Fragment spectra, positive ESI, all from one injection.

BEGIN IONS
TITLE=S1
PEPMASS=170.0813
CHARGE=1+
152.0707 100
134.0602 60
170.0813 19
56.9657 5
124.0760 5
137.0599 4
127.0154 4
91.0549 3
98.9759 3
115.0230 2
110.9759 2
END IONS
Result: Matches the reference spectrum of pyridoxine. Formula C8H11NO3, ion [M+H]+, structure Cc1ncc(CO)c(CO)c1O. Regioisomers cannot be ruled out by MS2. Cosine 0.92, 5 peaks. Collision energy 27.5.
Fragment ions: 170.0813: C8H12NO3+ precursor; 152.0707: C8H10NO2+ (loss of H2O); 134.0602: C8H8NO+ (loss of 2 H2O); 124.0760: C7H10NO+ (loss of CH2O2)

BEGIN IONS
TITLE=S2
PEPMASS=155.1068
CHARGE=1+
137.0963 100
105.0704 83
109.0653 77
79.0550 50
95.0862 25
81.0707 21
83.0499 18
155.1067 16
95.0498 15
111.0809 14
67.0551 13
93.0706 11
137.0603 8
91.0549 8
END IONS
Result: Ion C9H15O2+, likely [M+H]+ of C9H14O2; structure open. Collision energy 27.5.
Fragment ions: 155.1067: C9H15O2+ precursor; 137.0963: C9H13O+ (loss of H2O); 111.0809: C7H11O+ (loss of C2H4O); 109.0653: C7H9O+ (loss of C2H6O); 105.0704: C8H9+ (loss of CH6O2); 95.0862: C7H11+ (loss of C2H4O2); 95.0498: C6H7O+ (loss of C3H8O); 93.0706: C7H9+ (loss of C2H6O2); 91.0549: C7H7+ (loss of C2H8O2); 83.0499: C5H7O+ (loss of C4H8O); 81.0707: C6H9+ (loss of C3H6O2); 79.0550: C6H7+ (loss of C3H8O2); 67.0551: C5H7+ (loss of C4H8O2)

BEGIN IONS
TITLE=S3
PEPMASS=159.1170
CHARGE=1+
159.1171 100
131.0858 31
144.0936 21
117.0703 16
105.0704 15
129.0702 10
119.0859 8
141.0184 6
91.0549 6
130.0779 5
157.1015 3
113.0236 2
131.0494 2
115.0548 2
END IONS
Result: The ion is C12H15+. Collision energy 27.5.
Fragment ions: 159.1171: C12H15+ precursor; 144.0936: C11H12+•; 131.0858: C10H11+ (loss of C2H4); 130.0779: C10H10+•; 129.0702: C10H9+ (loss of C2H6); 119.0859: C9H11+ (loss of C3H4); 117.0703: C9H9+ (loss of C3H6); 115.0548: C9H7+ (loss of C3H8); 105.0704: C8H9+ (loss of C4H6); 91.0549: C7H7+ (loss of C5H8)

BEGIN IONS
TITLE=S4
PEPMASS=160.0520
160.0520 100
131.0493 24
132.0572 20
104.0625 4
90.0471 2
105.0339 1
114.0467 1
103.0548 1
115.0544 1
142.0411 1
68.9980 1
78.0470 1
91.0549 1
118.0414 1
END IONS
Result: No annotation. Collision energy 27.5.

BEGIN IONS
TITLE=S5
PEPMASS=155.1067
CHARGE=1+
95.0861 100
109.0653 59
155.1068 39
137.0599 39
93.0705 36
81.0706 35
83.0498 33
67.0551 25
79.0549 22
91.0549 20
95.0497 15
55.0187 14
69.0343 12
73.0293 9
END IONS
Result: The ion is C9H15O2+. Collision energy 27.5.
Fragment ions: 155.1068: C9H15O2+ precursor; 109.0653: C7H9O+ (loss of C2H6O); 95.0861: C7H11+ (loss of C2H4O2); 95.0497: C6H7O+ (loss of C3H8O); 93.0705: C7H9+ (loss of C2H6O2); 91.0549: C7H7+ (loss of C2H8O2); 83.0498: C5H7O+ (loss of C4H8O); 81.0706: C6H9+ (loss of C3H6O2); 79.0549: C6H7+ (loss of C3H8O2); 73.0293: C3H5O2+ (loss of C6H10); 69.0343: C4H5O+ (loss of C5H10O); 67.0551: C5H7+ (loss of C4H8O2); 55.0187: C3H3O+

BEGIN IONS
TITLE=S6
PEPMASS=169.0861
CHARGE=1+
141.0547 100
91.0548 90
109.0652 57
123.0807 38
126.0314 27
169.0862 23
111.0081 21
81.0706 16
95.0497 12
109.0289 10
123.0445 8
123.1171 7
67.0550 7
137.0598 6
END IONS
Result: Ion C9H13O3+, likely [M+H]+ of C9H12O3; structure open. Collision energy 27.5.
Fragment ions: 169.0862: C9H13O3+ precursor; 141.0547: C7H9O3+ (loss of C2H4); 137.0598: C8H9O2+ (loss of CH4O); 126.0314: C6H6O3+•; 123.0807: C8H11O+ (loss of CH2O2); 123.0445: C7H7O2+ (loss of C2H6O); 111.0081: C5H3O3+ (loss of C4H10); 109.0652: C7H9O+ (loss of C2H4O2); 109.0289: C6H5O2+ (loss of C3H8O); 95.0497: C6H7O+ (loss of C3H6O2); 91.0548: C7H7+ (loss of C2H6O3); 81.0706: C6H9+ (loss of C3H4O3); 67.0550: C5H7+

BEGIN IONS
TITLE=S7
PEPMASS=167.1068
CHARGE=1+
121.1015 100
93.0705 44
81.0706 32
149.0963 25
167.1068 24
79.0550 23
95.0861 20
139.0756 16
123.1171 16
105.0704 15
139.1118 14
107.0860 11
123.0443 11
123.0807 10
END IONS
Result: Ion C10H15O2+, likely [M+H]+ of C10H14O2; structure open. Collision energy 27.5.
Possible structures for C10H14O2 [M+H]+ (probability): Nepetalactone, CC1=COC(=O)C2C(C)CCC12, p=0.08; 3-propan-2-ylidene-5-prop-1-en-2-yloxolan-2-one, C=C(C)C1CC(=C(C)C)C(=O)O1, p=0.08; Mintlactone, CC1=C2CCC(C)CC2OC1=O, p=0.04; 2,4-dimethyl-3-(2-methylprop-1-enyl)-2H-furan-5-one, CC(C)=CC1=C(C)C(=O)OC1C, p=0.04; not listed, p=0.76
Fragment ions: 167.1068: C10H15O2+ precursor; 149.0963: C10H13O+ (loss of H2O); 139.1118: C9H15O+ (loss of CO); 139.0756: C8H11O2+ (loss of C2H4); 123.1171: C9H15+ (loss of CO2); 123.0807: C8H11O+ (loss of C2H4O); 123.0443: C7H7O2+ (loss of C3H8); 121.1015: C9H13+ (loss of CH2O2); 107.0860: C8H11+ (loss of C2H4O2); 105.0704: C8H9+ (loss of C2H6O2); 95.0861: C7H11+ (loss of C3H4O2); 93.0705: C7H9+ (loss of C3H6O2); 81.0706: C6H9+ (loss of C4H6O2); 79.0550: C6H7+ (loss of C4H8O2)

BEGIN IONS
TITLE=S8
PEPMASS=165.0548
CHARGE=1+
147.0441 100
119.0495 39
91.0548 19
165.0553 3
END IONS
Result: Level 2: p-coumaric acid | C9H8O3 | [M+H]+ | O=C(O)C=Cc1ccc(O)cc1 Alternative with the same formula: 3-hydroxycinnamic acid (O=C(O)C=Cc1cccc(O)c1). Collision energy 27.5.
Fragment ions: 165.0553: C9H9O3+ precursor; 147.0441: C9H7O2+ (loss of H2O); 119.0495: C8H7O+ (loss of CH2O2); 91.0548: C7H7+ (loss of C2H2O3)

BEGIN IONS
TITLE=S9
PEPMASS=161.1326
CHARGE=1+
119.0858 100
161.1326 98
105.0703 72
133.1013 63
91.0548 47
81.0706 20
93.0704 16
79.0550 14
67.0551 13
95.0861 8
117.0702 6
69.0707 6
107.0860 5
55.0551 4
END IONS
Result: The ion is C12H17+. Collision energy 27.5.
Fragment ions: 161.1326: C12H17+ precursor; 133.1013: C10H13+ (loss of C2H4); 119.0858: C9H11+ (loss of C3H6); 117.0702: C9H9+ (loss of C3H8); 107.0860: C8H11+ (loss of C4H6); 105.0703: C8H9+ (loss of C4H8); 95.0861: C7H11+ (loss of C5H6); 93.0704: C7H9+ (loss of C5H8); 91.0548: C7H7+ (loss of C5H10); 81.0706: C6H9+ (loss of C6H8); 79.0550: C6H7+ (loss of C6H10); 69.0707: C5H9+ (loss of C7H8); 67.0551: C5H7+ (loss of C7H10); 55.0551: C4H7+

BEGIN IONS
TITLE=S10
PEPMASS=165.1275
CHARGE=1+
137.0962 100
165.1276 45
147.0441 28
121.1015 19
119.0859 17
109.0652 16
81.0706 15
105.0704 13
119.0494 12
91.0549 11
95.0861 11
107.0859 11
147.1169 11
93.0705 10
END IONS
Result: The ion is C11H17O+. Collision energy 27.5.
Fragment ions: 165.1276: C11H17O+ precursor; 147.1169: C11H15+ (loss of H2O); 137.0962: C9H13O+ (loss of C2H4); 121.1015: C9H13+ (loss of C2H4O); 119.0859: C9H11+ (loss of C2H6O); 109.0652: C7H9O+ (loss of C4H8); 107.0859: C8H11+ (loss of C3H6O); 105.0704: C8H9+ (loss of C3H8O); 95.0861: C7H11+ (loss of C4H6O); 93.0705: C7H9+ (loss of C4H8O); 91.0549: C7H7+ (loss of C4H10O); 81.0706: C6H9+ (loss of C5H8O)

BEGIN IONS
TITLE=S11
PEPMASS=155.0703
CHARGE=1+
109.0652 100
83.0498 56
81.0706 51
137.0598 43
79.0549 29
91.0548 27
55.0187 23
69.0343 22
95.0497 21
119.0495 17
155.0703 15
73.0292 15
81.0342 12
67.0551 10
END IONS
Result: The ion is C8H11O3+. Collision energy 27.5.
Fragment ions: 155.0703: C8H11O3+ precursor; 137.0598: C8H9O2+ (loss of H2O); 119.0495: C8H7O+ (loss of 2 H2O); 109.0652: C7H9O+ (loss of CH2O2); 95.0497: C6H7O+ (loss of C2H4O2); 91.0548: C7H7+ (loss of CH2O2 + H2O); 83.0498: C5H7O+ (loss of C3H4O2); 81.0706: C6H9+ (loss of C2H2O3); 81.0342: C5H5O+ (loss of C3H6O2); 79.0549: C6H7+ (loss of C2H4O3); 73.0292: C3H5O2+ (loss of C5H6O); 69.0343: C4H5O+ (loss of C4H6O2); 67.0551: C5H7+ (loss of C3H4O3); 55.0187: C3H3O+

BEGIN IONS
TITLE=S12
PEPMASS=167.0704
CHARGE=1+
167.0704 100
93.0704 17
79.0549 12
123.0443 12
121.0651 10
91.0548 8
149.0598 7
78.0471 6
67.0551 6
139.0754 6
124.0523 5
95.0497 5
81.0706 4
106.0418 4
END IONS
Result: The ion is C9H11O3+. Collision energy 27.5.
Fragment ions: 167.0704: C9H11O3+ precursor; 149.0598: C9H9O2+ (loss of H2O); 139.0754: C8H11O2+ (loss of CO); 124.0523: C7H8O2+•; 123.0443: C7H7O2+ (loss of C2H4O); 121.0651: C8H9O+ (loss of CH2O2); 106.0418: C7H6O+•; 95.0497: C6H7O+ (loss of C3H4O2); 93.0704: C7H9+ (loss of C2H2O3); 91.0548: C7H7+ (loss of C2H4O3); 81.0706: C6H9+ (loss of C3H2O3); 79.0549: C6H7+ (loss of C3H4O3); 78.0471: C6H6+•; 67.0551: C5H7+

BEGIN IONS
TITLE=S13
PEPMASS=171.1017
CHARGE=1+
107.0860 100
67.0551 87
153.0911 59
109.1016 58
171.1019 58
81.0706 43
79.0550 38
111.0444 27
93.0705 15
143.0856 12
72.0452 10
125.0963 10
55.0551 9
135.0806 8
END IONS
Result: Ion C9H15O3+, likely [M+H]+ of C9H14O3; structure open. Collision energy 27.5.
Fragment ions: 171.1019: C9H15O3+ precursor; 153.0911: C9H13O2+ (loss of H2O); 135.0806: C9H11O+ (loss of 2 H2O); 125.0963: C8H13O+ (loss of CH2O2); 111.0444: C6H7O2+ (loss of C3H8O); 109.1016: C8H13+ (loss of CH2O3); 107.0860: C8H11+ (loss of CH2O2 + H2O); 93.0705: C7H9+ (loss of C2H6O3); 81.0706: C6H9+ (loss of C3H6O3); 79.0550: C6H7+ (loss of C3H8O3); 67.0551: C5H7+; 55.0551: C4H7+

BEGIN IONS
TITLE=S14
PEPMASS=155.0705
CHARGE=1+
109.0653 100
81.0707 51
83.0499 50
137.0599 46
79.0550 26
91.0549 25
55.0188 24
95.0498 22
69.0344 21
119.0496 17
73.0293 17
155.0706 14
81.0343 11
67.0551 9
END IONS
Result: The ion is C8H11O3+. Collision energy 27.5.
Fragment ions: 155.0706: C8H11O3+ precursor; 137.0599: C8H9O2+ (loss of H2O); 119.0496: C8H7O+ (loss of 2 H2O); 109.0653: C7H9O+ (loss of CH2O2); 95.0498: C6H7O+ (loss of C2H4O2); 91.0549: C7H7+ (loss of CH2O2 + H2O); 83.0499: C5H7O+ (loss of C3H4O2); 81.0707: C6H9+ (loss of C2H2O3); 81.0343: C5H5O+ (loss of C3H6O2); 79.0550: C6H7+ (loss of C2H4O3); 73.0293: C3H5O2+ (loss of C5H6O); 69.0344: C4H5O+ (loss of C4H6O2); 67.0551: C5H7+ (loss of C3H4O3); 55.0188: C3H3O+

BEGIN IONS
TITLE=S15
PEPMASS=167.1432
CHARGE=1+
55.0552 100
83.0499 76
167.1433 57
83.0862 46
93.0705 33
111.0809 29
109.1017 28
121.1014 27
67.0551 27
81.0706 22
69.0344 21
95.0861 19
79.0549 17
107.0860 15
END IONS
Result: Ion C11H19O+, likely [M+H]+ of C11H18O; structure open. Collision energy 27.5.
Fragment ions: 167.1433: C11H19O+ precursor; 121.1014: C9H13+ (loss of C2H6O); 111.0809: C7H11O+ (loss of C4H8); 109.1017: C8H13+ (loss of C3H6O); 107.0860: C8H11+ (loss of C3H8O); 95.0861: C7H11+ (loss of C4H8O); 93.0705: C7H9+ (loss of C4H10O); 83.0862: C6H11+ (loss of C5H8O); 83.0499: C5H7O+ (loss of C6H12); 81.0706: C6H9+ (loss of C5H10O); 79.0549: C6H7+ (loss of C5H12O); 69.0344: C4H5O+ (loss of C7H14); 67.0551: C5H7+; 55.0552: C4H7+

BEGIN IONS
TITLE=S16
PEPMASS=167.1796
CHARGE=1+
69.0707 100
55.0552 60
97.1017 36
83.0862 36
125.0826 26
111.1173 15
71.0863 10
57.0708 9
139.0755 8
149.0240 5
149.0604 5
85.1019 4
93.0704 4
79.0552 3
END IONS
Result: The ion is C12H23+. Collision energy 27.5.
Fragment ions: 111.1173: C8H15+ (loss of C4H8); 97.1017: C7H13+ (loss of C5H10); 85.1019: C6H13+ (loss of C6H10); 83.0862: C6H11+ (loss of C6H12); 71.0863: C5H11+ (loss of C7H12); 69.0707: C5H9+ (loss of C7H14); 57.0708: C4H9+; 55.0552: C4H7+

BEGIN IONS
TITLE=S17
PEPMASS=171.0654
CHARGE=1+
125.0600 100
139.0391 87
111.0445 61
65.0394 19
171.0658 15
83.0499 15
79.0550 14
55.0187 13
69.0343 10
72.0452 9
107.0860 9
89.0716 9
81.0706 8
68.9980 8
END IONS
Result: Ion C8H11O4+, likely [M+H]+ of C8H10O4; structure open. Collision energy 27.5.
Fragment ions: 171.0658: C8H11O4+ precursor; 139.0391: C7H7O3+ (loss of CH4O); 125.0600: C7H9O2+ (loss of CH2O2); 111.0445: C6H7O2+ (loss of C2H4O2); 83.0499: C5H7O+ (loss of C3H4O3); 81.0706: C6H9+ (loss of C2H2O4); 79.0550: C6H7+ (loss of C2H4O4); 69.0343: C4H5O+; 68.9980: C3HO2+; 65.0394: C5H5+; 55.0187: C3H3O+

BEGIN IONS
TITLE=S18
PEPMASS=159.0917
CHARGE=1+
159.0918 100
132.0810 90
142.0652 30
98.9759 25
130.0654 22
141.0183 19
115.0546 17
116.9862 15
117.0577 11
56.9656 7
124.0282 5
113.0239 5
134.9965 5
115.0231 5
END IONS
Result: The ion is C10H11N2+. Collision energy 27.5.
Fragment ions: 159.0918: C10H11N2+ precursor; 142.0652: C10H8N+ (loss of NH3); 132.0810: C9H10N+ (loss of HCN); 130.0654: C9H8N+ (loss of CH3N); 117.0577: C8H7N+•; 115.0546: C9H7+ (loss of CH4N2)

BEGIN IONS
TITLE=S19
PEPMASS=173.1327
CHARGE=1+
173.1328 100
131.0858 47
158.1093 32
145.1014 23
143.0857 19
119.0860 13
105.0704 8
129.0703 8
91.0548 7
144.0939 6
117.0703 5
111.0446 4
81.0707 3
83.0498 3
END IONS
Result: The ion is C13H17+. Collision energy 27.5.
Fragment ions: 173.1328: C13H17+ precursor; 158.1093: C12H14+•; 145.1014: C11H13+ (loss of C2H4); 144.0939: C11H12+•; 143.0857: C11H11+ (loss of C2H6); 131.0858: C10H11+ (loss of C3H6); 129.0703: C10H9+ (loss of C3H8); 119.0860: C9H11+ (loss of C4H6); 117.0703: C9H9+ (loss of C4H8); 105.0704: C8H9+ (loss of C5H8); 91.0548: C7H7+ (loss of C6H10); 81.0707: C6H9+ (loss of C7H8)

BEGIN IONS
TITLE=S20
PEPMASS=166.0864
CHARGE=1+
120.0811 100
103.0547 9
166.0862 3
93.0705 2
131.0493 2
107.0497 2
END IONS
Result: Level 2: Phenylalanine | C9H11NO2 | [M+H]+ | NC(Cc1ccccc1)C(=O)O. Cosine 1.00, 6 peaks. Collision energy 27.5.
Fragment ions: 166.0862: C9H12NO2+ precursor; 131.0493: C9H7O+ (loss of H2O + NH3); 120.0811: C8H10N+ (loss of CH2O2); 107.0497: C7H7O+ (loss of C2H5NO); 103.0547: C8H7+ (loss of CH5NO2); 93.0705: C7H9+ (loss of C2H3NO2)

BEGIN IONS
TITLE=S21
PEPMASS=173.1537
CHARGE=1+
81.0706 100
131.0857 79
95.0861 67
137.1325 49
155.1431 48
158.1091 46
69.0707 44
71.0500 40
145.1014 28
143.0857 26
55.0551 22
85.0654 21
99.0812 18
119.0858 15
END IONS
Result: The ion is C10H21O2+. Collision energy 27.5.
Fragment ions: 155.1431: C10H19O+ (loss of H2O); 137.1325: C10H17+ (loss of 2 H2O); 99.0812: C6H11O+ (loss of C4H10O); 95.0861: C7H11+ (loss of C3H10O2); 85.0654: C5H9O+ (loss of C5H12O); 81.0706: C6H9+ (loss of C4H12O2); 71.0500: C4H7O+; 69.0707: C5H9+; 55.0551: C4H7+

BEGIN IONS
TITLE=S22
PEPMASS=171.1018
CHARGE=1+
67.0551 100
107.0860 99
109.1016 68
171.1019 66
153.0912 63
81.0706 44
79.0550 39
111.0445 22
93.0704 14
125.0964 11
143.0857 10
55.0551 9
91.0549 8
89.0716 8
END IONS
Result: Ion C9H15O3+, likely [M+H]+ of C9H14O3; structure open. Collision energy 27.5.
Fragment ions: 171.1019: C9H15O3+ precursor; 153.0912: C9H13O2+ (loss of H2O); 125.0964: C8H13O+ (loss of CH2O2); 111.0445: C6H7O2+ (loss of C3H8O); 109.1016: C8H13+ (loss of CH2O3); 107.0860: C8H11+ (loss of CH2O2 + H2O); 93.0704: C7H9+ (loss of C2H6O3); 91.0549: C7H7+ (loss of C2H8O3); 81.0706: C6H9+ (loss of C3H6O3); 79.0550: C6H7+ (loss of C3H8O3); 67.0551: C5H7+; 55.0551: C4H7+

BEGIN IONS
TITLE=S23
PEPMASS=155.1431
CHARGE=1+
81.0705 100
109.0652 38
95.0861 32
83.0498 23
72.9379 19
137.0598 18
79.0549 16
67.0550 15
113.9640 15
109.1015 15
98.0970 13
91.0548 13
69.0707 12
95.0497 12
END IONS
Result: Ion C10H19O+, likely [M+H]+ of C10H18O; structure open. Collision energy 27.5.
Fragment ions: 109.1015: C8H13+ (loss of C2H6O); 95.0861: C7H11+ (loss of C3H8O); 83.0498: C5H7O+ (loss of C5H12); 81.0705: C6H9+ (loss of C4H10O); 79.0549: C6H7+ (loss of C4H12O); 69.0707: C5H9+ (loss of C5H10O); 67.0550: C5H7+ (loss of C5H12O)

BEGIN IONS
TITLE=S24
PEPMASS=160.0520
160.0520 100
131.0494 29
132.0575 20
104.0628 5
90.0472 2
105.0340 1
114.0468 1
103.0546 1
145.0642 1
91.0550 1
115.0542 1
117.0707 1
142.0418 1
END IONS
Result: Not annotated. Collision energy 27.5.

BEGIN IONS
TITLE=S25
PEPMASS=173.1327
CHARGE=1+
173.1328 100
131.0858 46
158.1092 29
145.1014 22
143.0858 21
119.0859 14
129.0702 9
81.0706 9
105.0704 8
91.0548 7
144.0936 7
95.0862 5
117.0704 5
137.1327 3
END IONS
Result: The ion is C13H17+. Collision energy 27.5.
Fragment ions: 173.1328: C13H17+ precursor; 158.1092: C12H14+•; 145.1014: C11H13+ (loss of C2H4); 144.0936: C11H12+•; 143.0858: C11H11+ (loss of C2H6); 131.0858: C10H11+ (loss of C3H6); 129.0702: C10H9+ (loss of C3H8); 119.0859: C9H11+ (loss of C4H6); 117.0704: C9H9+ (loss of C4H8); 105.0704: C8H9+ (loss of C5H8); 95.0862: C7H11+ (loss of C6H6); 91.0548: C7H7+ (loss of C6H10); 81.0706: C6H9+ (loss of C7H8)

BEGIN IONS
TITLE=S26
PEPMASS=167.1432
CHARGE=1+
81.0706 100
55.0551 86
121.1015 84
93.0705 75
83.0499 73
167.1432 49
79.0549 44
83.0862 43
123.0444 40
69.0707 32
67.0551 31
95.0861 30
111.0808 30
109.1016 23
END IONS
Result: The ion is C11H19O+. Collision energy 27.5.
Fragment ions: 167.1432: C11H19O+ precursor; 121.1015: C9H13+ (loss of C2H6O); 111.0808: C7H11O+ (loss of C4H8); 109.1016: C8H13+ (loss of C3H6O); 95.0861: C7H11+ (loss of C4H8O); 93.0705: C7H9+ (loss of C4H10O); 83.0862: C6H11+ (loss of C5H8O); 83.0499: C5H7O+ (loss of C6H12); 81.0706: C6H9+ (loss of C5H10O); 79.0549: C6H7+ (loss of C5H12O); 69.0707: C5H9+ (loss of C6H10O); 67.0551: C5H7+; 55.0551: C4H7+

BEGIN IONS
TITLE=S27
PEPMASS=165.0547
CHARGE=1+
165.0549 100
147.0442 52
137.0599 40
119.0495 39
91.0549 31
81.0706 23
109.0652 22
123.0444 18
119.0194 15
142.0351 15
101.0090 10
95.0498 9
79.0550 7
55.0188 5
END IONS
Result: The ion is C9H9O3+. Collision energy 27.5.
Fragment ions: 165.0549: C9H9O3+ precursor; 147.0442: C9H7O2+ (loss of H2O); 137.0599: C8H9O2+ (loss of CO); 123.0444: C7H7O2+ (loss of C2H2O); 119.0495: C8H7O+ (loss of CH2O2); 109.0652: C7H9O+ (loss of C2O2); 95.0498: C6H7O+ (loss of C3H2O2); 91.0549: C7H7+ (loss of C2H2O3); 81.0706: C6H9+ (loss of C3O3); 79.0550: C6H7+ (loss of C3H2O3); 55.0188: C3H3O+

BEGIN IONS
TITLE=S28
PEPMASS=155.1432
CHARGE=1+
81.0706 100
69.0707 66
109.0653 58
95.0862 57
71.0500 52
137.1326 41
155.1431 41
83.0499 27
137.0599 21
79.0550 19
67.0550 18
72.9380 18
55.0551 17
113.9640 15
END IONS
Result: Ion C10H19O+, likely [M+H]+ of C10H18O; structure open. Collision energy 27.5.
Fragment ions: 155.1431: C10H19O+ precursor; 137.1326: C10H17+ (loss of H2O); 95.0862: C7H11+ (loss of C3H8O); 83.0499: C5H7O+ (loss of C5H12); 81.0706: C6H9+ (loss of C4H10O); 79.0550: C6H7+ (loss of C4H12O); 71.0500: C4H7O+ (loss of C6H12); 69.0707: C5H9+ (loss of C5H10O); 67.0550: C5H7+ (loss of C5H12O); 55.0551: C4H7+

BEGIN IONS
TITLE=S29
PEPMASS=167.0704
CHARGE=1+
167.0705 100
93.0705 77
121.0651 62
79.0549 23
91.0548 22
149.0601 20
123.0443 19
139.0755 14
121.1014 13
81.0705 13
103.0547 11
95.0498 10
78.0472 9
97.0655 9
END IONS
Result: Ion C9H11O3+, likely [M+H]+ of C9H10O3; structure open. Collision energy 27.5.
Fragment ions: 167.0705: C9H11O3+ precursor; 149.0601: C9H9O2+ (loss of H2O); 139.0755: C8H11O2+ (loss of CO); 123.0443: C7H7O2+ (loss of C2H4O); 121.0651: C8H9O+ (loss of CH2O2); 103.0547: C8H7+ (loss of CH2O2 + H2O); 97.0655: C6H9O+ (loss of C3H2O2); 95.0498: C6H7O+ (loss of C3H4O2); 93.0705: C7H9+ (loss of C2H2O3); 91.0548: C7H7+ (loss of C2H4O3); 81.0705: C6H9+ (loss of C3H2O3); 79.0549: C6H7+ (loss of C3H4O3); 78.0472: C6H6+•

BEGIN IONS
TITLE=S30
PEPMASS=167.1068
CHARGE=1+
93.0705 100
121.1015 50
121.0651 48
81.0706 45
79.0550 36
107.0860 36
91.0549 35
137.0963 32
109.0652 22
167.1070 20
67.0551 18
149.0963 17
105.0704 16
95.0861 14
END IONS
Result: Ion C10H15O2+, likely [M+H]+ of C10H14O2; structure open. Collision energy 27.5.
Possible structures for C10H14O2 [M+H]+ (probability): Nepetalactone, CC1=COC(=O)C2C(C)CCC12, p=0.07; 3-propan-2-ylidene-5-prop-1-en-2-yloxolan-2-one, C=C(C)C1CC(=C(C)C)C(=O)O1, p=0.07; Mintlactone, CC1=C2CCC(C)CC2OC1=O, p=0.04; 2,4-dimethyl-3-(2-methylprop-1-enyl)-2H-furan-5-one, CC(C)=CC1=C(C)C(=O)OC1C, p=0.04; not listed, p=0.78
Fragment ions: 167.1070: C10H15O2+ precursor; 149.0963: C10H13O+ (loss of H2O); 137.0963: C9H13O+ (loss of CH2O); 121.1015: C9H13+ (loss of CH2O2); 121.0651: C8H9O+ (loss of C2H6O); 109.0652: C7H9O+ (loss of C3H6O); 107.0860: C8H11+ (loss of C2H4O2); 105.0704: C8H9+ (loss of C2H6O2); 95.0861: C7H11+ (loss of C3H4O2); 93.0705: C7H9+ (loss of C3H6O2); 91.0549: C7H7+ (loss of C3H8O2); 81.0706: C6H9+ (loss of C4H6O2); 79.0550: C6H7+ (loss of C4H8O2); 67.0551: C5H7+

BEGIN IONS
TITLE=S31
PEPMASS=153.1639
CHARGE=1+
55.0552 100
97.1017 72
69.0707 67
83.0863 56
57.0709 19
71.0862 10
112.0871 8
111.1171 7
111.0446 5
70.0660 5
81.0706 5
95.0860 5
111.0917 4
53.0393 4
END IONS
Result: The ion is C11H21+. Collision energy 27.5.
Fragment ions: 111.1171: C8H15+ (loss of C3H6); 97.1017: C7H13+ (loss of C4H8); 95.0860: C7H11+ (loss of C4H10); 83.0863: C6H11+ (loss of C5H10); 81.0706: C6H9+ (loss of C5H12); 71.0862: C5H11+ (loss of C6H10); 69.0707: C5H9+ (loss of C6H12); 57.0709: C4H9+ (loss of C7H12); 55.0552: C4H7+ (loss of C7H14)

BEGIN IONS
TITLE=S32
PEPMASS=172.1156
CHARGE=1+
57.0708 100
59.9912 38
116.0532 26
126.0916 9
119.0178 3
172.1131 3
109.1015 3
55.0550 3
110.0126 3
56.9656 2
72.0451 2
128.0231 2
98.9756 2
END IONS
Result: Ion C9H18NS+, likely [M+H]+ of C9H17NS; structure open. Collision energy 27.5.
Possible structures for C9H17NS [M+H]+ (probability): 1-isothiocyanato-2,4,4-trimethylpentane, CC(CN=C=S)CC(C)(C)C, p=0.12; 1-isothiocyanatooctane, CCCCCCCCN=C=S, p=0.11; CC(C)CCCCCN=C=S (in silico), p=0.09; 1-isothiocyanato-2-methylheptane, CCCCCC(C)CN=C=S, p=0.03; not listed, p=0.65
Fragment ions: 116.0532: C5H10NS+ (loss of C4H8); 59.9912: CH2NS+; 57.0708: C4H9+

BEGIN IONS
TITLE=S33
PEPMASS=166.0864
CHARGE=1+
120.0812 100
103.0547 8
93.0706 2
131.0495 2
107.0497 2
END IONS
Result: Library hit: Phenylalanine; C9H11NO2; [M+H]+; NC(Cc1ccccc1)C(=O)O. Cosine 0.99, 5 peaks. Collision energy 27.5.
Fragment ions: 131.0495: C9H7O+ (loss of H2O + NH3); 120.0812: C8H10N+ (loss of CH2O2); 107.0497: C7H7O+ (loss of C2H5NO); 103.0547: C8H7+ (loss of CH5NO2); 93.0706: C7H9+ (loss of C2H3NO2)

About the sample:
Species named by the depositors: Forsythia viridissima
Mass spectrometer: Q Exactive
Data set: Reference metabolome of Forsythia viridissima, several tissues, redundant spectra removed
